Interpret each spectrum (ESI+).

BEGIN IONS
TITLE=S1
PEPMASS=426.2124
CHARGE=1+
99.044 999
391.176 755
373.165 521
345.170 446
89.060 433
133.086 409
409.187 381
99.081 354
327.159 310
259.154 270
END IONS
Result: Likely formula C21H28O8 ([M+NH4]+, ion C21H32NO8+). (p = 0.98). Retention time: 376 s.
Annotated peaks: 89.060 C4H9O2+; 99.044 C5H7O2+; 99.081 C6H11O+; 133.086 C6H13O3+; 259.154 C13H23O5+; 327.159 C20H23O4+ loss of CH9NO4; 345.170 C20H25O5+ loss of CH7NO3; 373.165 C21H25O6+ loss of 2 H2O + NH3; 391.176 C21H27O7+ loss of H2O + NH3; 409.187 C21H29O8+ loss of NH3

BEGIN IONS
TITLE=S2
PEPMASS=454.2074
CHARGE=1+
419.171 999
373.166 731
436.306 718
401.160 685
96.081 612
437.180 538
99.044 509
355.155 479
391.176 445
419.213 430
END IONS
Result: The ion is C22H32NO9+. (p = 0.97). Retention time: 376 s.
Annotated peaks: 99.044 C5H7O2+; 355.155 C21H23O5+ loss of CH9NO4; 373.166 C21H25O6+ loss of CH7NO3; 391.176 C21H27O7+ loss of CH5NO2; 401.160 C22H25O7+ loss of 2 H2O + NH3; 419.171 C22H27O8+ loss of H2O + NH3; 437.180 C22H29O9+ loss of NH3

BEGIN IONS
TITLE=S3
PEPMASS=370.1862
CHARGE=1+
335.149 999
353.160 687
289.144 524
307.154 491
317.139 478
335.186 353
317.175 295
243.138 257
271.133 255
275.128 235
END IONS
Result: Likely formula C18H24O7 ([M+NH4]+, ion C18H28NO7+). (p = 0.99). Retention time: 377 s.
Annotated peaks: 243.138 C16H19O2+; 271.133 C17H19O3+ loss of CH9NO4; 275.128 C16H19O4+ loss of C2H9NO3; 289.144 C17H21O4+ loss of CH7NO3; 307.154 C17H23O5+ loss of CH5NO2; 317.139 C18H21O5+ loss of 2 H2O + NH3; 335.149 C18H23O6+ loss of H2O + NH3; 353.160 C18H25O7+ loss of NH3

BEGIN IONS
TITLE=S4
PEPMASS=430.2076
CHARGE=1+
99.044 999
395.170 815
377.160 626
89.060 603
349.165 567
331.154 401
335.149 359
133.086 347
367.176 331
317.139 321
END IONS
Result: Likely formula C20H28O9 ([M+NH4]+, ion C20H32NO9+). (p = 0.97). Retention time: 377 s.
Annotated peaks: 89.060 C4H9O2+; 99.044 C5H7O2+; 133.086 C6H13O3+; 317.139 C18H21O5+; 331.154 C19H23O5+ loss of CH9NO4; 335.149 C18H23O6+ loss of C2H9NO3; 349.165 C19H25O6+ loss of CH7NO3; 367.176 C19H27O7+ loss of CH5NO2; 377.160 C20H25O7+ loss of 2 H2O + NH3; 395.170 C20H27O8+ loss of H2O + NH3

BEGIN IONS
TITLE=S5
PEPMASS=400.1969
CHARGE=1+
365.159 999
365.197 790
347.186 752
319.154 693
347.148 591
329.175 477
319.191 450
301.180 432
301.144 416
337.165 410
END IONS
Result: Likely formula C19H26O8 ([M+NH4]+, ion C19H30NO8+). (p = 0.97). Retention time: 378 s.
Annotated peaks: 301.144 C18H21O4+ loss of CH9NO4; 319.154 C18H23O5+ loss of CH7NO3; 337.165 C18H25O6+ loss of CH5NO2; 347.148 C19H23O6+ loss of 2 H2O + NH3; 365.159 C19H25O7+ loss of H2O + NH3

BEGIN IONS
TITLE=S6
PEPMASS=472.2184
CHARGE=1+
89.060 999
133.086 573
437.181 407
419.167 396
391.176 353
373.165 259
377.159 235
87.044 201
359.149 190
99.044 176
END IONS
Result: Likely formula C22H30O10 ([M+NH4]+, ion C22H34NO10+). (p = 0.95). Retention time: 378 s.
Annotated peaks: 87.044 C4H7O2+; 89.060 C4H9O2+; 99.044 C5H7O2+; 133.086 C6H13O3+; 359.149 C20H23O6+; 373.165 C21H25O6+ loss of CH9NO4; 377.159 C20H25O7+ loss of C2H9NO3; 391.176 C21H27O7+ loss of CH7NO3; 437.181 C22H29O9+ loss of H2O + NH3

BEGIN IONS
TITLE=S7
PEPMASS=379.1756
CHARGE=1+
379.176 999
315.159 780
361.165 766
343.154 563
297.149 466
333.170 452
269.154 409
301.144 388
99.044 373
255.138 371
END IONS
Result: The ion is C20H27O7+. (p = 1.00). Retention time: 379 s.
Annotated peaks: 99.044 C5H7O2+; 255.138 C17H19O2+; 269.154 C18H21O2+; 297.149 C19H21O3+ loss of CH6O4; 301.144 C18H21O4+ loss of C2H6O3; 315.159 C19H23O4+ loss of CH2O2 + H2O; 333.170 C19H25O5+ loss of CH2O2; 343.154 C20H23O5+ loss of 2 H2O; 361.165 C20H25O6+ loss of H2O; 379.176 precursor

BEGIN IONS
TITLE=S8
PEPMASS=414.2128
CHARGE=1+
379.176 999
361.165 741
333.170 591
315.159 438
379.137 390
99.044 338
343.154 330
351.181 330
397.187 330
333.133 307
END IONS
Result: Likely formula C20H28O8 ([M+NH4]+, ion C20H32NO8+). (p = 0.96). Retention time: 379 s.
Annotated peaks: 99.044 C5H7O2+; 315.159 C19H23O4+ loss of CH9NO4; 333.133 C18H21O6+ loss of C2H11NO2; 333.170 C19H25O5+ loss of CH7NO3; 343.154 C20H23O5+ loss of H9NO3; 351.181 C19H27O6+ loss of CH5NO2; 361.165 C20H25O6+ loss of 2 H2O + NH3; 379.176 C20H27O7+ loss of H2O + NH3; 397.187 C20H29O8+ loss of NH3

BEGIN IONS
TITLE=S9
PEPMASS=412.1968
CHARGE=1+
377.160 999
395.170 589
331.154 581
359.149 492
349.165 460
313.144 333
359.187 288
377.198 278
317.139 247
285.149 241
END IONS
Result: Likely formula C20H26O8 ([M+NH4]+, ion C20H30NO8+). (p = 0.98). Retention time: 379 s.
Annotated peaks: 285.149 C18H21O3+; 313.144 C19H21O4+ loss of CH9NO4; 317.139 C18H21O5+ loss of C2H9NO3; 331.154 C19H23O5+ loss of CH7NO3; 349.165 C19H25O6+ loss of CH5NO2; 359.149 C20H23O6+ loss of 2 H2O + NH3; 377.160 C20H25O7+ loss of H2O + NH3; 395.170 C20H27O8+ loss of NH3

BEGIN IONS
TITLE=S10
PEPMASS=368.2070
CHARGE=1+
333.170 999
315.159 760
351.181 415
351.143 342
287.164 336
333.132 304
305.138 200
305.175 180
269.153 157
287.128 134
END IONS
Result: Likely formula C19H26O6 ([M+NH4]+, ion C19H30NO6+). (p = 0.99). Retention time: 380 s.
Annotated peaks: 269.153 C18H21O2+ loss of CH9NO4; 287.128 C17H19O4+ loss of C2H11NO2; 287.164 C18H23O3+ loss of CH7NO3; 305.138 C17H21O5+ loss of C2H9NO; 305.175 C18H25O4+ loss of CH5NO2; 315.159 C19H23O4+ loss of 2 H2O + NH3; 333.170 C19H25O5+ loss of H2O + NH3; 351.181 C19H27O6+ loss of NH3

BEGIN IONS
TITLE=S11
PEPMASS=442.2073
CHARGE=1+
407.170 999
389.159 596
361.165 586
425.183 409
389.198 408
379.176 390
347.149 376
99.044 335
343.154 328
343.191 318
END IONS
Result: Likely formula C21H28O9 ([M+NH4]+, ion C21H32NO9+). (p = 0.98). Retention time: 380 s.
Annotated peaks: 99.044 C5H7O2+; 343.154 C20H23O5+ loss of CH9NO4; 347.149 C19H23O6+ loss of C2H9NO3; 361.165 C20H25O6+ loss of CH7NO3; 379.176 C20H27O7+ loss of CH5NO2; 389.159 C21H25O7+ loss of 2 H2O + NH3; 407.170 C21H27O8+ loss of H2O + NH3

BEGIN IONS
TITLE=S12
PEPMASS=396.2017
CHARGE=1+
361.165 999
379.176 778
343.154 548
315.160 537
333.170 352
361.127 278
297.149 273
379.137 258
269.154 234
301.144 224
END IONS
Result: Likely formula C20H26O7 ([M+NH4]+, ion C20H30NO7+). (p = 0.98). Retention time: 381 s.
Annotated peaks: 269.154 C18H21O2+; 297.149 C19H21O3+ loss of CH9NO4; 301.144 C18H21O4+ loss of C2H9NO3; 315.160 C19H23O4+ loss of CH7NO3; 333.170 C19H25O5+ loss of CH5NO2; 343.154 C20H23O5+ loss of 2 H2O + NH3; 361.165 C20H25O6+ loss of H2O + NH3; 379.176 C20H27O7+ loss of NH3

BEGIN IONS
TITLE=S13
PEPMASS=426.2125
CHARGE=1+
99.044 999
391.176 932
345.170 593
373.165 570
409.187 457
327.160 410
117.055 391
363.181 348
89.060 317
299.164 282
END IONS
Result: Likely formula C21H28O8 ([M+NH4]+, ion C21H32NO8+). (p = 0.97). Retention time: 381 s.
Annotated peaks: 89.060 C4H9O2+; 99.044 C5H7O2+; 117.055 C5H9O3+; 299.164 C19H23O3+; 327.160 C20H23O4+ loss of CH9NO4; 345.170 C20H25O5+ loss of CH7NO3; 363.181 C20H27O6+ loss of CH5NO2; 373.165 C21H25O6+ loss of 2 H2O + NH3; 391.176 C21H27O7+ loss of H2O + NH3; 409.187 C21H29O8+ loss of NH3

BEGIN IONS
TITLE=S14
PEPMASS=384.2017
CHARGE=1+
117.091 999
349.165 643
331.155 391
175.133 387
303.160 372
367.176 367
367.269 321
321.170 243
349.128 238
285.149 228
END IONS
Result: Likely formula C19H26O7 ([M+NH4]+, ion C19H30NO7+). (p = 0.98). Retention time: 382 s.
Annotated peaks: 117.091 C6H13O2+; 175.133 C9H19O3+; 285.149 C18H21O3+ loss of CH9NO4; 303.160 C18H23O4+ loss of CH7NO3; 321.170 C18H25O5+ loss of CH5NO2; 331.155 C19H23O5+ loss of 2 H2O + NH3; 349.165 C19H25O6+ loss of H2O + NH3; 367.176 C19H27O7+ loss of NH3

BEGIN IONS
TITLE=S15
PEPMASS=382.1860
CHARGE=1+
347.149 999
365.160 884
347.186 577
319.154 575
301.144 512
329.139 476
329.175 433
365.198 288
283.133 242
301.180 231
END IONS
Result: Likely formula C19H24O7 ([M+NH4]+, ion C19H28NO7+). (p = 0.96). Retention time: 382 s.
Annotated peaks: 283.133 C18H19O3+ loss of CH9NO4; 301.144 C18H21O4+ loss of CH7NO3; 319.154 C18H23O5+ loss of CH5NO2; 329.139 C19H21O5+ loss of 2 H2O + NH3; 347.149 C19H23O6+ loss of H2O + NH3; 365.160 C19H25O7+ loss of NH3

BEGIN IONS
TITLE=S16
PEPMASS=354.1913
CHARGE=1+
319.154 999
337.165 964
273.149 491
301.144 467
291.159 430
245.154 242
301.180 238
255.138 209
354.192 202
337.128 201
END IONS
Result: Likely formula C18H24O6 ([M+NH4]+, ion C18H28NO6+). (p = 0.99). Retention time: 382 s.
Annotated peaks: 245.154 C16H21O2+; 255.138 C17H19O2+ loss of CH9NO4; 273.149 C17H21O3+ loss of CH7NO3; 291.159 C17H23O4+ loss of CH5NO2; 301.144 C18H21O4+ loss of 2 H2O + NH3; 319.154 C18H23O5+ loss of H2O + NH3; 337.165 C18H25O6+ loss of NH3; 354.192 precursor

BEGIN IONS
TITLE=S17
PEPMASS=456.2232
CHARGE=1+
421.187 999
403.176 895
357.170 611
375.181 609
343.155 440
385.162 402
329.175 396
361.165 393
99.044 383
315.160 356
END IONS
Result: Likely formula C22H30O9 ([M+NH4]+, ion C22H34NO9+). (p = 0.97). Retention time: 383 s.
Annotated peaks: 99.044 C5H7O2+; 315.160 C19H23O4+; 329.175 C20H25O4+; 343.155 C20H23O5+; 357.170 C21H25O5+ loss of CH9NO4; 361.165 C20H25O6+ loss of C2H9NO3; 375.181 C21H27O6+ loss of CH7NO3; 403.176 C22H27O7+ loss of 2 H2O + NH3; 421.187 C22H29O8+ loss of H2O + NH3

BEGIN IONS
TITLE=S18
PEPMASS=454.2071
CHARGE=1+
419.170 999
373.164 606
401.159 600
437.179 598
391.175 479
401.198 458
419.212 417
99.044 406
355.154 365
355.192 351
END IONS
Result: Likely formula C22H28O9 ([M+NH4]+, ion C22H32NO9+). (p = 0.96). Retention time: 384 s.
Annotated peaks: 99.044 C5H7O2+; 355.154 C21H23O5+ loss of CH9NO4; 373.164 C21H25O6+ loss of CH7NO3; 391.175 C21H27O7+ loss of CH5NO2; 401.159 C22H25O7+ loss of 2 H2O + NH3; 419.170 C22H27O8+ loss of H2O + NH3

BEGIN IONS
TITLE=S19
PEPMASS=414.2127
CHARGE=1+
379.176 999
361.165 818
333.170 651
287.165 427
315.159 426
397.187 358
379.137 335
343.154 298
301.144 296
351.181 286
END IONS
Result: Likely formula C20H28O8 ([M+NH4]+, ion C20H32NO8+). (p = 0.97). Retention time: 385 s.
Annotated peaks: 287.165 C18H23O3+; 301.144 C18H21O4+; 315.159 C19H23O4+ loss of CH9NO4; 333.170 C19H25O5+ loss of CH7NO3; 343.154 C20H23O5+ loss of H9NO3; 351.181 C19H27O6+ loss of CH5NO2; 361.165 C20H25O6+ loss of 2 H2O + NH3; 379.176 C20H27O7+ loss of H2O + NH3; 397.187 C20H29O8+ loss of NH3

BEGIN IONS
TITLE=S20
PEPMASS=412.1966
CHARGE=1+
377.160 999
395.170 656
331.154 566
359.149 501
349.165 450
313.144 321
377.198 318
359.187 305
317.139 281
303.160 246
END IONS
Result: Likely formula C20H26O8 ([M+NH4]+, ion C20H30NO8+). (p = 0.98). Retention time: 385 s.
Annotated peaks: 303.160 C18H23O4+; 313.144 C19H21O4+ loss of CH9NO4; 317.139 C18H21O5+ loss of C2H9NO3; 331.154 C19H23O5+ loss of CH7NO3; 349.165 C19H25O6+ loss of CH5NO2; 359.149 C20H23O6+ loss of 2 H2O + NH3; 377.160 C20H25O7+ loss of H2O + NH3; 395.170 C20H27O8+ loss of NH3

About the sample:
Source given for the study: environmental samples
Instrument: Q Exactive
Study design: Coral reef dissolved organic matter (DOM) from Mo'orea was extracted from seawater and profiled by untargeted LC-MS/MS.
Material: seawater DOM (PPL extract)
Method: Q Exactive LC-MS/MS, PPL extract
Setting: coral reef, Mo'orea
Data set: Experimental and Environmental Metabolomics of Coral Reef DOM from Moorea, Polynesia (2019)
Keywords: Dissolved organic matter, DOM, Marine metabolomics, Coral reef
